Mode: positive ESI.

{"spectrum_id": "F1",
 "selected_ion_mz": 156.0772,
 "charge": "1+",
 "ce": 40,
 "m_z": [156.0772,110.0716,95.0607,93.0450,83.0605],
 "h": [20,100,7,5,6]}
Putatively histidine (C6H9N3O2, [M+H]+): n1c[nH]c(CC(N)C(=O)O)c1. It comes off at 949 s.
Peaks:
  m/z 83.0605 C4H7N2+ (piece *Cc1cnc[nH]1)
  m/z 93.0450 C5H5N2+ (loss of CH5NO2)
  m/z 95.0607 C5H7N2+ (loss of CH3NO2)
  m/z 110.0716 C5H8N3+ histidine immonium
  m/z 156.0772 C6H10N3O2+ precursor

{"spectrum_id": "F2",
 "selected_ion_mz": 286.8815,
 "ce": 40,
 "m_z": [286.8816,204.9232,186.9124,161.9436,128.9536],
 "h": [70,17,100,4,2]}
Unassigned. It comes off at 949 s.

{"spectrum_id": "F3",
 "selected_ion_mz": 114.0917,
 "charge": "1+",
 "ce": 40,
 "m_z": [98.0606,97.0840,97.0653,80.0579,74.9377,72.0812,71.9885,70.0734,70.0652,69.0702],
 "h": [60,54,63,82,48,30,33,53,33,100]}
Likely formula C6H11NO ([M+H]+, ion C6H12NO+). It comes off at 949 s.
Possible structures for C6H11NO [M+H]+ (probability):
  Caprolactam, OC1=NCCCCC1: 0.07
  5-iminohexan-2-one, CC(=N)CCC(C)=O: 0.03
  none of these: 0.90
Peaks:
  m/z 69.0702 C5H9+ (loss of CH3NO)
  m/z 70.0652 C4H8N+ (loss of C2H4O)
  m/z 72.0812 C4H10N+ (loss of C2H2O)
  m/z 97.0653 C6H9O+ (loss of NH3)
  m/z 98.0606 C5H8NO+ (loss of CH4)

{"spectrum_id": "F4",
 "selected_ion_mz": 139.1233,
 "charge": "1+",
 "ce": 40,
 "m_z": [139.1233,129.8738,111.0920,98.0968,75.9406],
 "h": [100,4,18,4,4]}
Ion formula C8H15N2+; adduct and structure open. It comes off at 950 s.
Peaks:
  m/z 98.0968 C6H12N+ (loss of C2H3N)
  m/z 111.0920 C6H11N2+ (loss of C2H4)
  m/z 139.1233 C8H15N2+ precursor

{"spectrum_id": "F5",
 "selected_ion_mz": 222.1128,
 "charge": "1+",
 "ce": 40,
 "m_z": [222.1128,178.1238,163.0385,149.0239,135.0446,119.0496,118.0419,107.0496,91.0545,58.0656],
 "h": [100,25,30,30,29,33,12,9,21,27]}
Ion formula C12H16NO3+; adduct and structure open. It comes off at 950 s.
Possible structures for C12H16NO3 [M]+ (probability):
  C[N+](C)(C)CC(=O)c1ccc(C(=O)O)cc1 (in silico): 0.09
  C[N+](C)(C)C(C(=O)O)C(=O)c1ccccc1 (in silico): 0.07
  none of these: 0.84
Peaks:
  m/z 58.0656 C3H8N+ (loss of C9H8O3)
  m/z 91.0545 C7H7+ (loss of C5H9NO3)
  m/z 107.0496 C7H7O+ (loss of C5H9NO2)
  m/z 118.0419 C8H6O+•
  m/z 119.0496 C8H7O+ (loss of C4H9NO2)
  m/z 135.0446 C8H7O2+ (loss of C4H9NO)
  m/z 149.0239 C8H5O3+ (loss of C4H11N)
  m/z 163.0385 C9H7O3+ (loss of C3H9N)
  m/z 178.1238 C11H16NO+ (loss of CO2)
  m/z 222.1128 C12H16NO3+ precursor

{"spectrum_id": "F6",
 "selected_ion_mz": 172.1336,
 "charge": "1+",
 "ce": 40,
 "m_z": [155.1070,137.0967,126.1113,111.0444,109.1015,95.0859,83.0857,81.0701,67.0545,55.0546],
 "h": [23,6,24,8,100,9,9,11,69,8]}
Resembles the [M+H]+ spectrum of FA 9:2 (m/z 155.1067); the precursor differs by +H3N. (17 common, 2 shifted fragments) That gives C9H18NO2+. Most simply ammonia added, most simply the ammonium adduct of the same compound, position undetermined. The formula is firmer than the structure. It comes off at 950 s.
Peaks:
  m/z 55.0546 C4H7+ (loss of C5H11NO2)
  m/z 67.0545 C5H7+ (loss of C4H11NO2)
  m/z 81.0701 C6H9+ (loss of C3H9NO2)
  m/z 83.0857 C6H11+ (loss of C3H7NO2)
  m/z 95.0859 C7H11+ (loss of C2H7NO2)
  m/z 109.1015 C8H13+ (loss of CH5NO2)
  m/z 137.0967 C9H13O+ (loss of H2O + NH3)
  m/z 155.1070 C9H15O2+ (loss of NH3)

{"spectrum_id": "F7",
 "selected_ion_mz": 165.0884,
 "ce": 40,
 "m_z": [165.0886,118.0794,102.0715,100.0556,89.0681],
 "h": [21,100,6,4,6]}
No confident match or formula. It comes off at 951 s.

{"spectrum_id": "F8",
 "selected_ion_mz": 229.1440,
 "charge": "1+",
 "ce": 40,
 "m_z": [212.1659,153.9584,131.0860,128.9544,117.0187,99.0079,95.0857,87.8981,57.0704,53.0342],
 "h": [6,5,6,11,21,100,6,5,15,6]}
Likely formula C12H20O4 ([M+H]+, ion C12H21O4+). It comes off at 952 s.
Possible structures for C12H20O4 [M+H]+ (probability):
  bis(2-methylpropyl) (E)-but-2-enedioate, CC(C)COC(=O)C=CC(=O)OCC(C)C: 0.30
  Dibutyl maleate, CCCCOC(=O)C=CC(=O)OCCCC: 0.29
  bis(2-methylpropyl) 2-methylidenepropanedioate, C=C(C(=O)OCC(C)C)C(=O)OCC(C)C: 0.05
  none of these: 0.36
Peaks:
  m/z 57.0704 C4H9+ (loss of C8H12O4)
  m/z 95.0857 C7H11+ (loss of C5H10O4)
  m/z 99.0079 C4H3O3+ (loss of C8H18O)
  m/z 117.0187 C4H5O4+ (loss of C8H16)
  m/z 131.0860 C10H11+ (loss of C2H10O4)

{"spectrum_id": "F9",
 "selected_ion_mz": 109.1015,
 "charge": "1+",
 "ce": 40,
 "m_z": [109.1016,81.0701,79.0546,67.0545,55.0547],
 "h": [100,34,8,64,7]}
Ion formula C8H13+; adduct and structure open. It comes off at 952 s.
Peaks:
  m/z 55.0547 C4H7+ (loss of C4H6)
  m/z 67.0545 C5H7+ (loss of C3H6)
  m/z 79.0546 C6H7+ (loss of C2H6)
  m/z 81.0701 C6H9+ (loss of C2H4)
  m/z 109.1016 C8H13+ precursor

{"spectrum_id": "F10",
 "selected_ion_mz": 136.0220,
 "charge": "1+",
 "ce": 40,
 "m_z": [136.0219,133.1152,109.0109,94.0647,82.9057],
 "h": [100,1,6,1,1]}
Ion formula C7H6NS+; adduct and structure open. It comes off at 953 s.
Peaks:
  m/z 109.0109 C6H5S+ (loss of HCN)
  m/z 136.0219 C7H6NS+ precursor

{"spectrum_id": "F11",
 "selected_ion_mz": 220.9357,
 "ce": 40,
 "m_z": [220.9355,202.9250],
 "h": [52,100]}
No confident match or formula. It comes off at 954 s.

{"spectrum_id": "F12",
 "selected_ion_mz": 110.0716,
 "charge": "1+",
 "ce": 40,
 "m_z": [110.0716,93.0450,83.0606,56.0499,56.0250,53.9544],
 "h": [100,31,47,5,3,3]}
Ion formula C5H8N3+; adduct and structure open. It comes off at 954 s.
Peaks:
  m/z 56.0499 C3H6N+ (loss of C2H2N2)
  m/z 83.0606 C4H7N2+ (loss of HCN)
  m/z 93.0450 C5H5N2+ (loss of NH3)
  m/z 110.0716 C5H8N3+ precursor

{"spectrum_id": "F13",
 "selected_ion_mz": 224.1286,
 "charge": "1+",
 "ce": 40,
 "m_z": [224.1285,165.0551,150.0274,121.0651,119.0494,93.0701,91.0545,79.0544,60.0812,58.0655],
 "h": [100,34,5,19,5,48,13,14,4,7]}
Ion formula C12H18NO3+; adduct and structure open. It comes off at 955 s.
Possible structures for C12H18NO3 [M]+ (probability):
  tyrosine betaine, C[N+](C)(C)C(Cc1ccc(O)cc1)C(=O)O: 0.10
  C[N+](C)(C)CC(OC(=O)O)c1ccccc1 (in silico): 0.05
  none of these: 0.85
Peaks:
  m/z 58.0655 C3H8N+ (loss of C9H10O3)
  m/z 60.0812 C3H10N+ (loss of C9H8O3)
  m/z 79.0544 C6H7+ (loss of C6H11NO3)
  m/z 91.0545 C7H7+ (loss of C5H11NO3)
  m/z 93.0701 C7H9+ (loss of C5H9NO3)
  m/z 119.0494 C8H7O+ (loss of C4H11NO2)
  m/z 121.0651 C8H9O+ (loss of C4H9NO2)
  m/z 165.0551 C9H9O3+ (loss of C3H9N)
  m/z 224.1285 C12H18NO3+ precursor

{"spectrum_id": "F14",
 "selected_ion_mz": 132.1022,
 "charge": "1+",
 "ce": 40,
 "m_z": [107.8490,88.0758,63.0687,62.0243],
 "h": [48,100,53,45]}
Ion formula C6H14NO2+; adduct and structure open. It comes off at 955 s.
Peaks:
  m/z 62.0243 CH4NO2+ (loss of C5H10)
  m/z 88.0758 C4H10NO+ (loss of C2H4O)

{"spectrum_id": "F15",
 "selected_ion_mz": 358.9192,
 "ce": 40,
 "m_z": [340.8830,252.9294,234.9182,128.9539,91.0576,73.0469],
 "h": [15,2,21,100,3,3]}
Not annotated. It comes off at 955 s.

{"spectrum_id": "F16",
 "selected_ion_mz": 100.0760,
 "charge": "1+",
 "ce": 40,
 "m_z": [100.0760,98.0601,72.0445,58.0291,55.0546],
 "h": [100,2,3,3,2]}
Ion formula C5H10NO+; adduct and structure open. It comes off at 956 s.
Peaks:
  m/z 55.0546 C4H7+ (loss of CH3NO)
  m/z 58.0291 C2H4NO+ (loss of C3H6)
  m/z 72.0445 C3H6NO+ (loss of C2H4)
  m/z 100.0760 C5H10NO+ precursor

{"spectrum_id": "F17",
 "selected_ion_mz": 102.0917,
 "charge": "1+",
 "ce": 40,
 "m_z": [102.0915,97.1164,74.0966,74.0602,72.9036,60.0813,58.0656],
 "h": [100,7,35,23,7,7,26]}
Ion formula C5H12NO+; adduct and structure open. It comes off at 956 s.
Peaks:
  m/z 58.0656 C3H8N+ (loss of C2H4O)
  m/z 60.0813 C3H10N+ (loss of C2H2O)
  m/z 74.0602 C3H8NO+ (loss of C2H4)
  m/z 74.0966 C4H12N+ (loss of CO)
  m/z 102.0915 C5H12NO+ precursor

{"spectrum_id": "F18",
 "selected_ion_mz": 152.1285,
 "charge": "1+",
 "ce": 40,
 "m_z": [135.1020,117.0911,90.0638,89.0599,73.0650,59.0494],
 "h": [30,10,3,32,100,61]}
Likely formula C6H14O3 ([M+NH4]+, ion C6H18NO3+). It comes off at 958 s.
Possible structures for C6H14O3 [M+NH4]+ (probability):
  2-(2-Ethoxyethoxy)ethanol, CCOCCOCCO: 0.60
  none of these: 0.40
Peaks:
  m/z 59.0494 C3H7O+ (loss of C3H11NO2)
  m/z 73.0650 C4H9O+ (loss of C2H9NO2)
  m/z 89.0599 C4H9O2+ (loss of C2H9NO)
  m/z 117.0911 C6H13O2+ (loss of H2O + NH3)
  m/z 135.1020 C6H15O3+ (loss of NH3)

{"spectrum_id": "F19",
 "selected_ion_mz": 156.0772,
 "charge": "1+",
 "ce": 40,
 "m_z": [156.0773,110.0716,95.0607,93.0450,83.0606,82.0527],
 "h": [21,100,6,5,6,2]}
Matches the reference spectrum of histidine. Formula C6H9N3O2, ion [M+H]+, structure NC(Cc1cnc[nH]1)C(=O)O. It comes off at 959 s.
Peaks:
  m/z 83.0606 C4H7N2+ (piece *Cc1cnc[nH]1)
  m/z 93.0450 C5H5N2+ (loss of CH5NO2)
  m/z 95.0607 C5H7N2+ (loss of CH3NO2)
  m/z 110.0716 C5H8N3+ histidine immonium
  m/z 156.0773 C6H10N3O2+ precursor

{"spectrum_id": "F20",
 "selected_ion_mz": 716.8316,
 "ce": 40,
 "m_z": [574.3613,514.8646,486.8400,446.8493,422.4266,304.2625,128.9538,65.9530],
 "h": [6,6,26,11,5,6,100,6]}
Not annotated. It comes off at 960 s.

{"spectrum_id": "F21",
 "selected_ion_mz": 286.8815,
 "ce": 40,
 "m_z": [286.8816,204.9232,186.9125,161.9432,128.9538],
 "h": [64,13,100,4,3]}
Unknown. It comes off at 960 s.

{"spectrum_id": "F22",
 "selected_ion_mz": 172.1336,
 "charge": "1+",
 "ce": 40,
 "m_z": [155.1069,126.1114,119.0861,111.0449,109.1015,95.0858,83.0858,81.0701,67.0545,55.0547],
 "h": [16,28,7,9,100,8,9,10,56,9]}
Ion formula C9H18NO2+; adduct and structure open. It comes off at 961 s.
Peaks:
  m/z 55.0547 C4H7+ (loss of C5H11NO2)
  m/z 67.0545 C5H7+ (loss of C4H11NO2)
  m/z 81.0701 C6H9+ (loss of C3H9NO2)
  m/z 83.0858 C6H11+ (loss of C3H7NO2)
  m/z 95.0858 C7H11+ (loss of C2H7NO2)
  m/z 109.1015 C8H13+ (loss of CH5NO2)
  m/z 119.0861 C9H11+ (loss of 2 H2O + NH3)
  m/z 155.1069 C9H15O2+ (loss of NH3)

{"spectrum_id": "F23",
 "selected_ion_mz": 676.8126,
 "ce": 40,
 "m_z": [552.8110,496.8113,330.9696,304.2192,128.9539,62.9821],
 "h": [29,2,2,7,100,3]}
Unknown. It comes off at 962 s.

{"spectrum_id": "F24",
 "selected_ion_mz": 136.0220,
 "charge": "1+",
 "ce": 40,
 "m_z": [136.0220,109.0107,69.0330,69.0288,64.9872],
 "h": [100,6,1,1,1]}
Ion formula C7H6NS+; adduct and structure open. It comes off at 964 s.
Peaks:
  m/z 109.0107 C6H5S+ (loss of HCN)
  m/z 136.0220 C7H6NS+ precursor

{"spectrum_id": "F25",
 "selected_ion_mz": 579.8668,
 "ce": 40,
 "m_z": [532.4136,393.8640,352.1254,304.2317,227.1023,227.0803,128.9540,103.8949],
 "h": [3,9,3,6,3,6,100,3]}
Unassigned. It comes off at 965 s.

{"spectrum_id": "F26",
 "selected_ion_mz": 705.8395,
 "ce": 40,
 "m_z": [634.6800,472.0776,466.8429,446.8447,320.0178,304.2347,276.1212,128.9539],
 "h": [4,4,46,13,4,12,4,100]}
Unassigned. It comes off at 965 s.

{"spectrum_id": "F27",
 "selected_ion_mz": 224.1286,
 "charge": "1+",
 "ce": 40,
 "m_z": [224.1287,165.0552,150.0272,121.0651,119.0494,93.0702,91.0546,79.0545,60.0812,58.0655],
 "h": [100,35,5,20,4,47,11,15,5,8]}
Ion formula C12H18NO3+; adduct and structure open. It comes off at 966 s.
Possible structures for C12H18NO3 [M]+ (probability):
  tyrosine betaine, C[N+](C)(C)C(Cc1ccc(O)cc1)C(=O)O: 0.10
  C[N+](C)(C)CC(OC(=O)O)c1ccccc1 (in silico): 0.05
  none of these: 0.85
Peaks:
  m/z 58.0655 C3H8N+ (loss of C9H10O3)
  m/z 60.0812 C3H10N+ (loss of C9H8O3)
  m/z 79.0545 C6H7+ (loss of C6H11NO3)
  m/z 91.0546 C7H7+ (loss of C5H11NO3)
  m/z 93.0702 C7H9+ (loss of C5H9NO3)
  m/z 119.0494 C8H7O+ (loss of C4H11NO2)
  m/z 121.0651 C8H9O+ (loss of C4H9NO2)
  m/z 165.0552 C9H9O3+ (loss of C3H9N)
  m/z 224.1287 C12H18NO3+ precursor

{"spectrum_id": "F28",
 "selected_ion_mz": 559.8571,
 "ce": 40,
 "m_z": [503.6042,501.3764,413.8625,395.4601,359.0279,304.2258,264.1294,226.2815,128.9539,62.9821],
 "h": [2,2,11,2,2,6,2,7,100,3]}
Unassigned. It comes off at 968 s.

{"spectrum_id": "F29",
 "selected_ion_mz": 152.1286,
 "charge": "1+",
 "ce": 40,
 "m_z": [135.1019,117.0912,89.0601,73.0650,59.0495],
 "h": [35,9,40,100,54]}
Likely formula C6H14O3 ([M+NH4]+, ion C6H18NO3+). It comes off at 968 s.
Possible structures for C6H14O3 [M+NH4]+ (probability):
  2-(2-Ethoxyethoxy)ethanol, CCOCCOCCO: 0.60
  none of these: 0.40
Peaks:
  m/z 59.0495 C3H7O+ (loss of C3H11NO2)
  m/z 73.0650 C4H9O+ (loss of C2H9NO2)
  m/z 89.0601 C4H9O2+ (loss of C2H9NO)
  m/z 117.0912 C6H13O2+ (loss of H2O + NH3)
  m/z 135.1019 C6H15O3+ (loss of NH3)

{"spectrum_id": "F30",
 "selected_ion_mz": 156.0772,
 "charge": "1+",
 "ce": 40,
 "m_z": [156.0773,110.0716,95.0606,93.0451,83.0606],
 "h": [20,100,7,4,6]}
Neutral formula C6H9N3O2 ([M+H]+); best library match histidine, SMILES NC(Cc1cnc[nH]1)C(=O)O. It comes off at 970 s.
Peaks:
  m/z 83.0606 C4H7N2+ (piece *Cc1cnc[nH]1)
  m/z 93.0451 C5H5N2+ (loss of CH5NO2)
  m/z 95.0606 C5H7N2+ (loss of CH3NO2)
  m/z 110.0716 C5H8N3+ histidine immonium
  m/z 156.0773 C6H10N3O2+ precursor

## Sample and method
Instrument: Thermo Q Exactive HF-X Orbitrap
Study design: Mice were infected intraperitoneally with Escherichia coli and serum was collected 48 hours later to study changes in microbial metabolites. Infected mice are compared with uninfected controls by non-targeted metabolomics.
Method: positive ion data-dependent MS/MS
Run type: pooled QC
This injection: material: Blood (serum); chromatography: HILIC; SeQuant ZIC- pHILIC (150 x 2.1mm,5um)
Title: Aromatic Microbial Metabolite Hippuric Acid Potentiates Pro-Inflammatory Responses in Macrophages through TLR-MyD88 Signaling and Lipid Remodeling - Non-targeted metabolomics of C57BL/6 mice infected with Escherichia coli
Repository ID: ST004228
